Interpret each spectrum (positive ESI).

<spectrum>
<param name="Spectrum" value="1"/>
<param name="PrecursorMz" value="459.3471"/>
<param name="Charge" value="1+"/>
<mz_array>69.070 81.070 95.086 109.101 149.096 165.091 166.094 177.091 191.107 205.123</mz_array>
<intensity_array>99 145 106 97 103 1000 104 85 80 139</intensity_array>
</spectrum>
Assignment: Ion formula C29H47O4+; adduct and structure open. Class: Prenol lipids. Estimated probability 1.00. Observed at 6.5 min.
Peak formulas, by exact mass: 69.070: C5H9+; 81.070: C6H9+; 95.086: C7H11+; 109.101: C8H13+; 149.096: C10H13O+; 165.091: C10H13O2+; 177.091: C11H13O2+; 191.107: C12H15O2+; 205.123: C13H17O2+

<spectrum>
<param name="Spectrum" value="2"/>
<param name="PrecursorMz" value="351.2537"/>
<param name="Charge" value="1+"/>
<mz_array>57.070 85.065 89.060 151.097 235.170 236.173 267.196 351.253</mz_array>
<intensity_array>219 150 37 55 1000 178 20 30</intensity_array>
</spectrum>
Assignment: C21H35O4+; most likely C21H34O4 as [M+H]+. No structure assigned. Estimated probability 0.94. Observed at 6.6 min.
Peak formulas, by exact mass: 57.070: C4H9+; 85.065: C5H9O+; 151.097: C6H15O4+; 235.170: C15H23O2+; 351.253: C21H35O4+ (precursor)

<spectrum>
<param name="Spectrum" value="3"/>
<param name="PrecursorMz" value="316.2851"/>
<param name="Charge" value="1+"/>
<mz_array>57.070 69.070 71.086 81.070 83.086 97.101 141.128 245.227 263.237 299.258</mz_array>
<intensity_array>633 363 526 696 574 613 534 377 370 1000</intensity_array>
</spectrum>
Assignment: Ion formula C18H38NO3+; adduct and structure open. Estimated probability 1.00. Observed at 6.0 min.
Peak formulas, by exact mass: 57.070: C4H9+; 69.070: C5H9+; 71.086: C5H11+; 81.070: C6H9+; 83.086: C6H11+; 97.101: C7H13+; 141.128: C9H17O+; 245.227: C18H29+; 263.237: C18H31O+; 299.258: C18H35O3+

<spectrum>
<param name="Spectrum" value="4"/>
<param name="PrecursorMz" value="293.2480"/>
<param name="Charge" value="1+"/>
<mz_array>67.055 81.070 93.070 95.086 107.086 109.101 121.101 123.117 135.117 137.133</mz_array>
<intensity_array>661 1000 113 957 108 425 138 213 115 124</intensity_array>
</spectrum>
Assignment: Ion formula C19H33O2+; adduct and structure open. Estimated probability 1.00. Observed at 6.1 min.
Peak formulas, by exact mass: 67.055: C5H7+; 81.070: C6H9+; 93.070: C7H9+; 95.086: C7H11+; 107.086: C8H11+; 109.101: C8H13+; 123.117: C9H15+; 137.133: C10H17+

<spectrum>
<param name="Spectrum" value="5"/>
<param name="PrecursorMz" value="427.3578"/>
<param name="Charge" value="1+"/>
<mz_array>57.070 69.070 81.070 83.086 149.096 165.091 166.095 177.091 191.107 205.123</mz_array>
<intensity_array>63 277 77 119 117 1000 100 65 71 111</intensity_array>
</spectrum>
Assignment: Ion formula C29H47O2+; adduct and structure open. Class: Prenol lipids. Estimated probability 0.99. Observed at 6.6 min.
Peak formulas, by exact mass: 57.070: C4H9+; 69.070: C5H9+; 81.070: C6H9+; 83.086: C6H11+; 149.096: C10H13O+; 165.091: C10H13O2+; 177.091: C11H13O2+; 191.107: C12H15O2+; 205.123: C13H17O2+

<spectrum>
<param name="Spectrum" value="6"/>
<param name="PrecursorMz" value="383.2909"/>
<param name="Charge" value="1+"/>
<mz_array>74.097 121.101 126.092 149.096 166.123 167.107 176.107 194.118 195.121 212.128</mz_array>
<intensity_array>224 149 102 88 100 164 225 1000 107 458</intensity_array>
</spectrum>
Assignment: C21H39N2O4+; most likely C21H35NO4 as [M+NH4]+. No structure assigned. Estimated probability 0.96. Observed at 6.2 min.
Peak formulas, by exact mass: 74.097: C4H12N+; 126.092: C7H12NO+; 149.096: C10H13O+; 166.123: C10H16NO+; 167.107: C10H15O2+; 176.107: C11H14NO+; 194.118: C11H16NO2+; 212.128: C11H18NO3+

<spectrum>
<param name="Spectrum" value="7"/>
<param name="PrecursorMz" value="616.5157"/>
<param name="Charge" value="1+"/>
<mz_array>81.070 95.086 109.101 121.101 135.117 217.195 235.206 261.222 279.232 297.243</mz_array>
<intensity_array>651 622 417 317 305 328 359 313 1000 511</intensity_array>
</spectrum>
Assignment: Ion formula C35H70NO7+; adduct and structure open. Estimated probability 1.00. Observed at 6.5 min.
Peak formulas, by exact mass: 81.070: C6H9+; 95.086: C7H11+; 109.101: C8H13+; 217.195: C16H25+; 235.206: C16H27O+; 261.222: C18H29O+; 279.232: C18H31O2+; 297.243: C18H33O3+

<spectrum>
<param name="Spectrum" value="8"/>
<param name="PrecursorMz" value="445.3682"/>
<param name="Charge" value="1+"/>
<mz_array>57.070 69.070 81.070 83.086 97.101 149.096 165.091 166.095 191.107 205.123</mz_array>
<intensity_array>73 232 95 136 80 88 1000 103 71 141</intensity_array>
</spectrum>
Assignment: Ion formula C29H49O3+; adduct and structure open. Estimated probability 1.00. Observed at 6.6 min.
Peak formulas, by exact mass: 57.070: C4H9+; 69.070: C5H9+; 81.070: C6H9+; 83.086: C6H11+; 97.101: C7H13+; 149.096: C10H13O+; 165.091: C10H13O2+; 191.107: C12H15O2+; 205.123: C13H17O2+

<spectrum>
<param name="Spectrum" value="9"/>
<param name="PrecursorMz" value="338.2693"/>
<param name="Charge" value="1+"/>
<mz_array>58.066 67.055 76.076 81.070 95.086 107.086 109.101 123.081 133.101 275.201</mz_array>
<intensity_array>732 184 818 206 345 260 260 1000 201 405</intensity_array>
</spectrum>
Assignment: Ion formula C20H36NO3+; adduct and structure open. Estimated probability 1.00. Observed at 6.0 min.
Peak formulas, by exact mass: 58.066: C3H8N+; 67.055: C5H7+; 76.076: C3H10NO+; 81.070: C6H9+; 95.086: C7H11+; 107.086: C8H11+; 109.101: C8H13+; 123.081: C8H11O+; 275.201: C18H27O2+

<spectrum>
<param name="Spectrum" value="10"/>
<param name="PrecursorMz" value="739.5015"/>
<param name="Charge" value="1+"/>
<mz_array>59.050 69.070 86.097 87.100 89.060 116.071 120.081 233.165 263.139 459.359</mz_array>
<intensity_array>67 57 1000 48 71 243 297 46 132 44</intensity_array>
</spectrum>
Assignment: C42H67N4O7+; most likely C42H66N4O7 as [M+H]+. No structure assigned. Class: Carboxylic acids and derivatives. Estimated probability 0.91. Observed at 6.2 min.
Peak formulas, by exact mass: 59.050: C3H7O+; 69.070: C5H9+; 86.097: C5H12N+; 116.071: C5H10NO2+; 120.081: C8H10N+; 233.165: C14H21N2O+; 263.139: C14H19N2O3+; 459.359: C28H47N2O3+
Ranked candidates for C42H66N4O7 [M+H]+: 18% CCCCCC=CCC=CCCCCCCCC(=O)NC(C(=O)NC(C(=O)NC(Cc1ccccc1)C(=O)N1CCCC1C(=O)O)C(C)CC)C(C)O (in silico); 82% other

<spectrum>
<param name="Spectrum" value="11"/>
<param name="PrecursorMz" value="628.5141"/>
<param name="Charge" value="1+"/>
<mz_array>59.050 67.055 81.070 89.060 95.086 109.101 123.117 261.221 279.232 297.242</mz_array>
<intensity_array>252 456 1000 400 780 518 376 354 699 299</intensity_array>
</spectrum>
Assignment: C36H70NO7+; most likely C36H66O7 as [M+NH4]+. No structure assigned. Estimated probability 0.93. Observed at 6.2 min.
Peak formulas, by exact mass: 59.050: C3H7O+; 67.055: C5H7+; 81.070: C6H9+; 95.086: C7H11+; 109.101: C8H13+; 123.117: C9H15+; 261.221: C18H29O+; 279.232: C18H31O2+; 297.242: C18H33O3+

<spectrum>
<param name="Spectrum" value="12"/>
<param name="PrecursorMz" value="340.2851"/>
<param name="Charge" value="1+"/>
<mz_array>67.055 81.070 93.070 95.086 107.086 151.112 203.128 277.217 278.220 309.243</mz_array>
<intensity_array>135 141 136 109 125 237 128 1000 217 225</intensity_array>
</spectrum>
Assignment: Ion formula C20H38NO3+; adduct and structure open. Estimated probability 0.99. Observed at 6.2 min.
Peak formulas, by exact mass: 67.055: C5H7+; 81.070: C6H9+; 93.070: C7H9+; 95.086: C7H11+; 107.086: C8H11+; 151.112: C10H15O+; 277.217: C18H29O2+; 309.243: C19H33O3+

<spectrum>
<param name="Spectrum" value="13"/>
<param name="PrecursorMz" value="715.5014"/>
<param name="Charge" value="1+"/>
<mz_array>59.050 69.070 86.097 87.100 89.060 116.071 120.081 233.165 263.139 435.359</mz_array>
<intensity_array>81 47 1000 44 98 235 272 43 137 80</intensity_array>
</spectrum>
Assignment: C40H67N4O7+; most likely C40H66N4O7 as [M+H]+. No structure assigned. Estimated probability 0.93. Observed at 6.4 min.
Peak formulas, by exact mass: 59.050: C3H7O+; 69.070: C5H9+; 86.097: C5H12N+; 116.071: C5H10NO2+; 120.081: C8H10N+; 233.165: C14H21N2O+; 263.139: C14H19N2O3+; 435.359: C26H47N2O3+

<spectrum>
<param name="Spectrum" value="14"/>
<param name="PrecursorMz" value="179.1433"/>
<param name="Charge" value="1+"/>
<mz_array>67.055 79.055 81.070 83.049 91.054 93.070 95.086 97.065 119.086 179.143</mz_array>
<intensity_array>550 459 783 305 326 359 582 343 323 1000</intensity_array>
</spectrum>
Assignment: Ion formula C12H19O+; adduct and structure open. Estimated probability 1.00. Observed at 6.2 min.
Peak formulas, by exact mass: 67.055: C5H7+; 79.055: C6H7+; 81.070: C6H9+; 83.049: C5H7O+; 91.054: C7H7+; 93.070: C7H9+; 95.086: C7H11+; 97.065: C6H9O+; 119.086: C9H11+; 179.143: C12H19O+ (precursor)

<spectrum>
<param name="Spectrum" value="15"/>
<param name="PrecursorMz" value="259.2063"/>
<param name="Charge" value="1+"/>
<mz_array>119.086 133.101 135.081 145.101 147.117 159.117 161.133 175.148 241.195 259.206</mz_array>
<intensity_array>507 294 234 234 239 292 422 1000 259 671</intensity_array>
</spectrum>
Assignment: Ion formula C18H27O+; adduct and structure open. Estimated probability 1.00. Observed at 6.3 min.
Peak formulas, by exact mass: 119.086: C9H11+; 135.081: C9H11O+; 145.101: C11H13+; 147.117: C11H15+; 159.117: C12H15+; 161.133: C12H17+; 175.148: C13H19+; 241.195: C18H25+; 259.206: C18H27O+ (precursor)

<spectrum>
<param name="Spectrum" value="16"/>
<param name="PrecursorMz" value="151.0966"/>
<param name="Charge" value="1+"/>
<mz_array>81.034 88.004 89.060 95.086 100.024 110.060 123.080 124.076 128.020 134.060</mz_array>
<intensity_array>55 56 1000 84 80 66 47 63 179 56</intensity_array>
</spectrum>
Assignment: Ion formula C6H15O4+; adduct and structure open. May be an in-source fragment. Estimated probability 1.00. Observed at 6.2 min.
Peak formulas, by exact mass: 81.034: C5H5O+; 89.060: C4H9O2+

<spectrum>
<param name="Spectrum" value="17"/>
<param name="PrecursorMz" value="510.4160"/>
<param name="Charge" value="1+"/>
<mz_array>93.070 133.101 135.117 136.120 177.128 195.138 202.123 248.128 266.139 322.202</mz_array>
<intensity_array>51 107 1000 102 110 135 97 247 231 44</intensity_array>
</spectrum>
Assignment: Ion formula C30H56NO5+; adduct and structure open. Estimated probability 0.99. Observed at 6.8 min.
Peak formulas, by exact mass: 93.070: C7H9+; 177.128: C12H17O+; 195.138: C12H19O2+; 202.123: C13H16NO+; 248.128: C14H18NO3+; 266.139: C14H20NO4+

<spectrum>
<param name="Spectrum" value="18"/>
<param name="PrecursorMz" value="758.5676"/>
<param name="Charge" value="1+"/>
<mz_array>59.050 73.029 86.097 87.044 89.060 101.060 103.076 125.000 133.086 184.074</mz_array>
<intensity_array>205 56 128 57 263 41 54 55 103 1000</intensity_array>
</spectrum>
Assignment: Fragments are those of a phosphatidylcholine. Mass fits PC 34:2, C42H80NO8P, as [M+H]+. Observed at 6.8 min.
Peak formulas, by exact mass: 59.050: C3H7O+; 73.029: C3H5O2+; 86.097: C5H12N+; 87.044: C4H7O2+; 101.060: C5H9O2+; 103.076: C5H11O2+; 125.000: C2H6O4P+; 184.074: C5H15NO4P+

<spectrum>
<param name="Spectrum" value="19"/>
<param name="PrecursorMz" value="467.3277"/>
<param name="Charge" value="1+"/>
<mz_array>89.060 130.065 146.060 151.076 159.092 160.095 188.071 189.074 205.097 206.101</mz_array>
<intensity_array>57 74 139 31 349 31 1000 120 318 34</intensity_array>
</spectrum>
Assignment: [M+H]+ of FA 18:2 amide of tryptophan, C29H42N2O3; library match, given at the level the spectrum supports. Observed at 6.3 min.
Peak formulas, by exact mass: 130.065: C9H8N+; 146.060: C9H8NO+; 159.092: C10H11N2+; 188.071: C11H10NO2+; 205.097: C11H13N2O2+

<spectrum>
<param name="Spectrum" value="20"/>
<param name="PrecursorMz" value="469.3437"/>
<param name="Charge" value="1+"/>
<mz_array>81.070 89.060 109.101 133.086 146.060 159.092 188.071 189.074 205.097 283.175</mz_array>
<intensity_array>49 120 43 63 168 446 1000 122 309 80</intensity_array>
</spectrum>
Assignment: C29H45N2O3+; most likely C29H44N2O3 as [M+H]+. No structure assigned. Estimated probability 0.96. Observed at 6.6 min.
Peak formulas, by exact mass: 81.070: C6H9+; 109.101: C8H13+; 146.060: C9H8NO+; 159.092: C10H11N2+; 188.071: C11H10NO2+; 205.097: C11H13N2O2+

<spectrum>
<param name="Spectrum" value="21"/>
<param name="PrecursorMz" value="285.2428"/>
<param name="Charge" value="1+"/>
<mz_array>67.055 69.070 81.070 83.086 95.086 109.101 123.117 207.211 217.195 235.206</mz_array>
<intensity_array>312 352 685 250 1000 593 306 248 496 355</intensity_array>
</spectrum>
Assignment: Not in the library, but it fragments like Nephrosteranic acid (CCCCCCCCCCCC1OC(=O)C(C)C1C(=O)O) offset by -13.9793 = +H2 -O. Ion C17H33O3+, neutral C17H32O3. Most simply a carbonyl reduced to CH2, position undetermined. Treat the relationship as a lead only. Observed at 6.3 min.
Peak formulas, by exact mass: 67.055: C5H7+; 69.070: C5H9+; 81.070: C6H9+; 83.086: C6H11+; 95.086: C7H11+; 109.101: C8H13+; 123.117: C9H15+; 207.211: C15H27+; 217.195: C16H25+; 235.206: C16H27O+

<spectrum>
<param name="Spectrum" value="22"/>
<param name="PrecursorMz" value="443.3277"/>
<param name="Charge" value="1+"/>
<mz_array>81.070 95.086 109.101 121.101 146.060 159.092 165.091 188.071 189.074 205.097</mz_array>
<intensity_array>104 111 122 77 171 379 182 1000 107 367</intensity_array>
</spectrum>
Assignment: Tentative: C16:0 N-Acyl Tryptophan (C27H42N2O3, [M+H]+), CCCCCCCCCCCCCCCC(=O)NC(Cc1c[nH]c2ccccc12)C(=O)O, or a close isomer. Chain isomers are possible. Observed at 6.5 min.
Peak formulas, by exact mass: 81.070: C6H9+; 95.086: C7H11+; 109.101: C8H13+; 146.060: C9H8NO+; 159.092: C10H11N2+; 188.071: C11H10NO2+; 205.097: C11H13N2O2+

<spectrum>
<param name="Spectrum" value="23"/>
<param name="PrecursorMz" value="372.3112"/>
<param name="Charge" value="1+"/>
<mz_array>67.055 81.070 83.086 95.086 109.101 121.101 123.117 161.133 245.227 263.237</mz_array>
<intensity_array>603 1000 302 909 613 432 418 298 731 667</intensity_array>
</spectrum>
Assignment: [M+NH4]+ of C21H38O4. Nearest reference: MG 18:2; the fit is partial. Observed at 6.1 min.
Peak formulas, by exact mass: 81.070: C6H9+; 83.086: C6H11+; 95.086: C7H11+; 109.101: C8H13+; 123.117: C9H15+; 161.133: C12H17+; 245.227: C18H29+; 263.237: C18H31O+

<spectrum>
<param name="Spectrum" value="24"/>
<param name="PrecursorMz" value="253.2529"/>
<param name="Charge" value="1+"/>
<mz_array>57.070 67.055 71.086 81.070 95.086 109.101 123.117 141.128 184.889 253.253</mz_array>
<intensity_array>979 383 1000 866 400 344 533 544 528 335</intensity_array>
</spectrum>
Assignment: Ion formula C17H33O+; adduct and structure open. Estimated probability 1.00. Observed at 6.7 min.
Peak formulas, by exact mass: 57.070: C4H9+; 67.055: C5H7+; 71.086: C5H11+; 81.070: C6H9+; 95.086: C7H11+; 109.101: C8H13+; 123.117: C9H15+; 141.128: C9H17O+; 253.253: C17H33O+ (precursor)

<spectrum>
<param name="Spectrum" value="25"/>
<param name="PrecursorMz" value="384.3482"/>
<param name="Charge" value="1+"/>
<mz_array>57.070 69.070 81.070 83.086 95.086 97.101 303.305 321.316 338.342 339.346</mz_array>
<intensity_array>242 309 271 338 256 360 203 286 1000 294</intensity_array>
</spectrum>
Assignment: C23H46NO3+; most likely C23H45NO3 as [M+H]+. No structure assigned. Estimated probability 0.98. Observed at 6.8 min.
Peak formulas, by exact mass: 57.070: C4H9+; 69.070: C5H9+; 81.070: C6H9+; 83.086: C6H11+; 95.086: C7H11+; 97.101: C7H13+; 303.305: C22H39+; 321.316: C22H41O+; 338.342: C22H44NO+

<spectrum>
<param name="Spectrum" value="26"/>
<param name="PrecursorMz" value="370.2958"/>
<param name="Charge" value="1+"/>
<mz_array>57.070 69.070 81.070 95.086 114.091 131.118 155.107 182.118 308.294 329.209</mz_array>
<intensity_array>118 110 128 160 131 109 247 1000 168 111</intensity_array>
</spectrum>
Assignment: Ion formula C21H40NO4+; adduct and structure open. Estimated probability 0.96. Observed at 5.9 min.
Peak formulas, by exact mass: 57.070: C4H9+; 69.070: C5H9+; 81.070: C6H9+; 95.086: C7H11+; 155.107: C9H15O2+; 182.118: C10H16NO2+; 308.294: C20H38NO+

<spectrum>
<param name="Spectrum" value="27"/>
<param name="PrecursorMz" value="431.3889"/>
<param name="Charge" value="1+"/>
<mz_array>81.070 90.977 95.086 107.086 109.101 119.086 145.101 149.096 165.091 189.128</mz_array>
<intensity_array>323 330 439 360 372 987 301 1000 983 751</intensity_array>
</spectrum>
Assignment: Ion formula C29H51O2+; adduct and structure open. Estimated probability 1.00. Observed at 6.5 min.
Peak formulas, by exact mass: 81.070: C6H9+; 95.086: C7H11+; 107.086: C8H11+; 109.101: C8H13+; 119.086: C9H11+; 145.101: C11H13+; 149.096: C10H13O+; 165.091: C10H13O2+; 189.128: C13H17O+

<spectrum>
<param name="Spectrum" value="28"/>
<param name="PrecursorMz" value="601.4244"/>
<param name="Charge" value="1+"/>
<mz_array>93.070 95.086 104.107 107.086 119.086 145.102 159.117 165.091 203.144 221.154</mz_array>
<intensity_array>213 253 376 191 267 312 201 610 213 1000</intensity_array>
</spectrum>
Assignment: Ion formula C40H57O4+; adduct and structure open. Estimated probability 1.00. Observed at 6.9 min.
Peak formulas, by exact mass: 93.070: C7H9+; 95.086: C7H11+; 107.086: C8H11+; 119.086: C9H11+; 145.102: C11H13+; 159.117: C12H15+; 165.091: C10H13O2+; 203.144: C14H19O+; 221.154: C14H21O2+

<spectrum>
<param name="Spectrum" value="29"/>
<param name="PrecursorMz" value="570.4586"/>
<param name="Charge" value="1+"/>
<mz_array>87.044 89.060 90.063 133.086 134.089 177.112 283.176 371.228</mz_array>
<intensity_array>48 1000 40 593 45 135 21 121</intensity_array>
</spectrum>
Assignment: C29H64NO9+; most likely C29H60O9 as [M+NH4]+. No structure assigned. Estimated probability 0.96. Observed at 6.1 min.
Peak formulas, by exact mass: 87.044: C4H7O2+; 89.060: C4H9O2+; 177.112: C8H17O4+; 371.228: C16H35O9+
Ranked candidates for C29H60O9 [M+NH4]+: 26% CCCCCCCCCCCC(C)OCCOCCOCCOCCOCCOCCOCCOCCO; 14% CCCCCCCCCCCCCOCCOCCOCCOCCOCCOCCOCCOCCO; 4% CCCCCCCCCCC(CC)OCCOCCOCCOCCOCCOCCOCCOCCO (in silico); 3% CCCCCCC(CCCCCC)OCCOCCOCCOCCOCCOCCOCCOCCO (in silico); 53% other

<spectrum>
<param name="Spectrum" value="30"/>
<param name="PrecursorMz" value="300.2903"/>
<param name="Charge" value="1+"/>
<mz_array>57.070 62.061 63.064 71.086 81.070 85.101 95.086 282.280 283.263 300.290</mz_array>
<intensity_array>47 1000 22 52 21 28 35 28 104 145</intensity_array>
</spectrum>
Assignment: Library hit: Palmitoylethanolamide; C18H37NO2; [M+H]+; CCCCCCCCCCCCCCCC(=O)NCCO. Shorthand NAE 16:0. The spectrum does not place double bonds or branches. Observed at 6.0 min.
Peak formulas, by exact mass: 57.070: C4H9+; 62.061: C2H8NO+; 71.086: C5H11+; 81.070: C6H9+; 85.101: C6H13+; 95.086: C7H11+; 282.280: C18H36NO+; 283.263: C18H35O2+; 300.290: C18H38NO2+ (precursor)

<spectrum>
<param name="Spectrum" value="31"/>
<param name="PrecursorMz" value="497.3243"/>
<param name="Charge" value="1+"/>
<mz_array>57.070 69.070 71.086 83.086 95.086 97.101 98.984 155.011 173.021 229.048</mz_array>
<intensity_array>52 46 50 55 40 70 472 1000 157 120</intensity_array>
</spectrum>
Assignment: Lipid LPG O-18:1 (C24H49O8P, [M+H]+); chains and positions are not fixed. Estimated probability 0.94. Observed at 6.3 min.
Peak formulas, by exact mass: 57.070: C4H9+; 69.070: C5H9+; 71.086: C5H11+; 83.086: C6H11+; 95.086: C7H11+; 97.101: C7H13+; 98.984: H4O4P+; 155.011: C3H8O5P+; 173.021: C3H10O6P+; 229.048: C6H14O7P+

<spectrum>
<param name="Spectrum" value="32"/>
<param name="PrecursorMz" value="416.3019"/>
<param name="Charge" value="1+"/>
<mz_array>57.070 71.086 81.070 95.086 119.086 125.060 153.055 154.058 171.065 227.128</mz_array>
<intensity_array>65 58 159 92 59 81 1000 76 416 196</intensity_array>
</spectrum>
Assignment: Ion formula C22H42NO6+; adduct and structure open. Estimated probability 0.94. Observed at 6.5 min.
Peak formulas, by exact mass: 57.070: C4H9+; 71.086: C5H11+; 81.070: C6H9+; 95.086: C7H11+; 119.086: C9H11+; 125.060: C7H9O2+; 153.055: C8H9O3+; 171.065: C8H11O4+; 227.128: C12H19O4+

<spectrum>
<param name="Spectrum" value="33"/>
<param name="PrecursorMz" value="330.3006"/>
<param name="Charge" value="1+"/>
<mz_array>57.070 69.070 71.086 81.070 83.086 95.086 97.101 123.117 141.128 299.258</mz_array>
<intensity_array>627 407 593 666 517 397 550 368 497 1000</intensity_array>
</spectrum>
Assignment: C19H40NO3+; most likely C19H36O3 as [M+NH4]+. No structure assigned. Estimated probability 0.89. Observed at 6.7 min.
Peak formulas, by exact mass: 57.070: C4H9+; 69.070: C5H9+; 71.086: C5H11+; 81.070: C6H9+; 83.086: C6H11+; 95.086: C7H11+; 97.101: C7H13+; 123.117: C9H15+; 141.128: C9H17O+; 299.258: C18H35O3+

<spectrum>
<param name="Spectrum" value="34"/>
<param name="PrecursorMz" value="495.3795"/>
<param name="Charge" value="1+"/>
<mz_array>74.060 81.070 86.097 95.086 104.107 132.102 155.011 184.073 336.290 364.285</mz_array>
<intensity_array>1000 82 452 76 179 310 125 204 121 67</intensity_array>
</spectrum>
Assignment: C28H51N2O5+; most likely C28H50N2O5 as [M+H]+. No structure assigned. Estimated probability 0.95. Observed at 6.1 min.
Peak formulas, by exact mass: 74.060: C3H8NO+; 81.070: C6H9+; 86.097: C5H12N+; 95.086: C7H11+; 104.107: C5H14NO+; 132.102: C6H14NO2+; 184.073: C9H12O4+•; 336.290: C21H38NO2+; 364.285: C22H38NO3+
Ranked candidates for C28H50N2O5 [M+H]+: 6% CCCCCC=CCC=CCCCCCCCC(=O)NC(C(=O)NC(C(=O)O)C(C)O)C(C)CC (in silico); 3% CCCCCC=CCC=CCCCCCCCC(=O)NC(C(=O)NC(C(=O)O)C(C)CC)C(C)O (in silico); 3% CCCCCC=CCC=CCCCCCCCC(=O)NC(CC(C)C)C(=O)NC(C(=O)O)C(C)O (in silico); 88% other

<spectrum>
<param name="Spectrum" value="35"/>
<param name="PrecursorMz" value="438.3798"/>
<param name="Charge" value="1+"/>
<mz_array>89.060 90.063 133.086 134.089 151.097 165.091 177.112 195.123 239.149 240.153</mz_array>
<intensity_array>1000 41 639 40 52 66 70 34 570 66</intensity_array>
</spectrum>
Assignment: C23H52NO6+; most likely C23H48O6 as [M+NH4]+. No structure assigned. Estimated probability 0.95. Observed at 6.1 min.
Peak formulas, by exact mass: 151.097: C6H15O4+; 165.091: C10H13O2+; 239.149: C10H23O6+
Ranked candidates for C23H48O6 [M+NH4]+: 22% 2-[2-[2-[2-(2-tridecoxyethoxy)ethoxy]ethoxy]ethoxy]ethanol, CCCCCCCCCCCCCOCCOCCOCCOCCOCCO; 5% CCCCCCCCCCCC(C)OCCOCCOCCOCCOCCO (in silico); 73% other

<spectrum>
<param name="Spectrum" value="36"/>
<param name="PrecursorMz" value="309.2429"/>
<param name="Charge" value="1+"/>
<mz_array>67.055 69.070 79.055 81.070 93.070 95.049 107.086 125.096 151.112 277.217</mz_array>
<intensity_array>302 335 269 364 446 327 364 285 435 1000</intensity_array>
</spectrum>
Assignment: Ion formula C19H33O3+; adduct and structure open. Estimated probability 1.00. Observed at 6.3 min.
Peak formulas, by exact mass: 67.055: C5H7+; 69.070: C5H9+; 79.055: C6H7+; 81.070: C6H9+; 93.070: C7H9+; 95.049: C6H7O+; 107.086: C8H11+; 125.096: C8H13O+; 151.112: C10H15O+; 277.217: C18H29O2+

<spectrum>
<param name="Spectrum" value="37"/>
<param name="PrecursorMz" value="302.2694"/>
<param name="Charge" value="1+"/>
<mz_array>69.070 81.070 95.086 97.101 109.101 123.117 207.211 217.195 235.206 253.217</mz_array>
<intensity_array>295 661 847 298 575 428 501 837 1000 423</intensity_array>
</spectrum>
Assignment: C17H36NO3+; most likely C17H32O3 as [M+NH4]+. No structure assigned. Estimated probability 0.99. Observed at 6.3 min.
Peak formulas, by exact mass: 69.070: C5H9+; 81.070: C6H9+; 95.086: C7H11+; 97.101: C7H13+; 109.101: C8H13+; 123.117: C9H15+; 207.211: C15H27+; 217.195: C16H25+; 235.206: C16H27O+; 253.217: C16H29O2+

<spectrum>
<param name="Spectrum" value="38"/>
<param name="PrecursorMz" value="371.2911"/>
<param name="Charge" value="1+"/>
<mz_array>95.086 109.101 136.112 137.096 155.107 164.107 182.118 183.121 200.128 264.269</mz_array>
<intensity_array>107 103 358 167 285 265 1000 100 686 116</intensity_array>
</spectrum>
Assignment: Ion formula C20H39N2O4+; adduct and structure open. Estimated probability 1.00. Observed at 6.0 min.
Peak formulas, by exact mass: 95.086: C7H11+; 109.101: C8H13+; 136.112: C9H14N+; 137.096: C9H13O+; 155.107: C9H15O2+; 164.107: C10H14NO+; 182.118: C10H16NO2+; 200.128: C10H18NO3+; 264.269: C18H34N+

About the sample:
Source: Mus musculus
Acquired on: Q Exactive
Material: feces
Method: C18 positive mode DDA Q Exactive
Project: Maternal Infant Mouse Antibiotics
